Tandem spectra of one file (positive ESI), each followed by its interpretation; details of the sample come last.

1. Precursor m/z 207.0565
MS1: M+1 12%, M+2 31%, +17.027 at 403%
DOMINANT (over 50%): 125.0157 [C7H6Cl+ (C5H6O lost)]
MAJOR (15 to 50%): 207.0577 [C12H12ClO+ (precursor)]
MINOR (4 to 15%): 67.0545 [C5H7+] / 89.0388 [C7H5+] / 95.0494 [C6H7O+] / 98.9998 [C5H4Cl+] / 102.0467 / 115.0545 [C9H7+ (C3H5ClO lost)] / 116.0624 / 128.0623 [C10H8+•] / 129.0701 [C10H9+ (C2H3ClO lost)] / 138.9949 [C7H4ClO+ (C5H8 lost)] / 141.0106 [C7H6ClO+ (C5H6 lost)] / 153.0702 [C12H9+ (H3ClO lost)] / 163.0312 [C10H8Cl+ (C2H4O lost)] / 165.0106 [C9H6ClO+ (C3H6 lost)] / 179.0626 [C11H12Cl+ (CO lost)]
TRACE (up to 4%): 65.0389 / 75.0231 / 90.0467 / 129.0104 / 137.0157 / 139.0062 / 151.0315 / 152.0623 / 154.0782 / 189.0471
Identity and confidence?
Ion formula C12H12ClO+; adduct and structure open. Retention 127 s. Collision energy 53.
Structure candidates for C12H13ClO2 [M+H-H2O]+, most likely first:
2-(2-chlorophenyl)-2-hydroxycyclohexan-1-one, O=C1CCCCC1(O)c1ccccc1Cl, p=0.15
not listed, p=0.85

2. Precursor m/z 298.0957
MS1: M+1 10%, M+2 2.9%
DOMINANT (over 50%): 136.0622 [C5H6N5+ protonated adenine]
MAJOR (15 to 50%): 61.0111 [C2H5S+] / 119.0356 [C5H3N4+]
MINOR (4 to 15%): 67.0294 [C3H3N2+] / 75.0266 [C3H7S+] / 91.9530 / 94.0405 [C4H4N3+] / 137.0464 [C5H5N4O+] / 298.0995 [C11H16N5O3S+ (precursor)]
TRACE (up to 4%): 91.9480 / 92.0244 [C4H2N3+] / 109.0512 [C4H5N4+] / 137.0372 / 205.0342
Best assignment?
5'-methylthioadenosine, C11H15N5O3S, [M+H]+, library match (level 2). SMILES c1nc2c(N)ncnc2n1C1OC(CSC)C(O)C1O. Compound class: Nucleosides, nucleotides, and analogues / 5-deoxyribonucleosides. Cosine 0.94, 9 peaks. Retention 127 s. Collision energy 53.

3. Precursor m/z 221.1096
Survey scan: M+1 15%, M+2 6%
DOMINANT (over 50%): 221.1115 [C12H17N2S+ (precursor)]
MAJOR (15 to 50%): 71.9904 [C2H2NS+] / 90.0375 [C3H8NS+]
MINOR (4 to 15%): 91.9535 / 161.1388 / 213.7865
What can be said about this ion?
Xylazine, Cc1cccc(C)c1NC1=NCCCS1; C12H16N2S, [M+H]+. No standard was run. Retention 128 s. Collision energy 53.
Structure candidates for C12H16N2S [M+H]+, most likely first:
Xylazine, Cc1cccc(C)c1NC1=NCCCS1, p=0.97
not listed, p=0.03

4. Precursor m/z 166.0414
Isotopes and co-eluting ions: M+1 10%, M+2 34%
DOMINANT (over 50%): 125.0157 [C7H6Cl+ (C2H3N lost)]
MAJOR (15 to 50%): 89.0389 [C7H5+ (C2H4ClN lost)] / 98.9999 [C5H4Cl+ (C4H5N lost)]
MINOR (4 to 15%): 63.0233 [C5H3+] / 90.0467 [C7H6+•]
TRACE (up to 4%): 72.9842
Best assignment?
Ion formula C9H9ClN+; adduct and structure open. Class: Benzene and substituted derivatives. Retention 130 s. Collision energy 53.

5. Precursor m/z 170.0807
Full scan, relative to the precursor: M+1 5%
DOMINANT (over 50%): 70.0654 [C4H8N+] / 96.0810 [C6H10N+ (C2H2O3 lost)] / 124.0761 [C7H10NO+ (CH2O2 lost)] / 170.0815 [C8H12NO3+ (precursor)]
MAJOR (15 to 50%): 68.0497 [C4H6N+] / 79.0546 [C6H7+ (C2H5NO3 lost)] / 91.9533 / 93.0578 [C6H7N+•] / 96.1331 / 106.0655 [C7H8N+ (CH2O2 + H2O lost)] / 115.0544 / 129.0201 / 142.0872 [C7H12NO2+ (CO lost)] / 162.1507
Identity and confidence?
Ion formula C8H12NO3+; adduct and structure open. Retention 131 s. Collision energy 53.

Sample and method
Species: Rattus norvegicus
Mass spectrometer: Thermo Q Exactive Orbitrap
Sample metadata: health: control (group housed); treatment: fluoxetine; material: serum; dose: 15 mg/kg/day; time: 3 weeks treatment; chromatography: HILIC; SeQuant ZIC-HILIC (150 x 2.1mm,5um)
Dataset: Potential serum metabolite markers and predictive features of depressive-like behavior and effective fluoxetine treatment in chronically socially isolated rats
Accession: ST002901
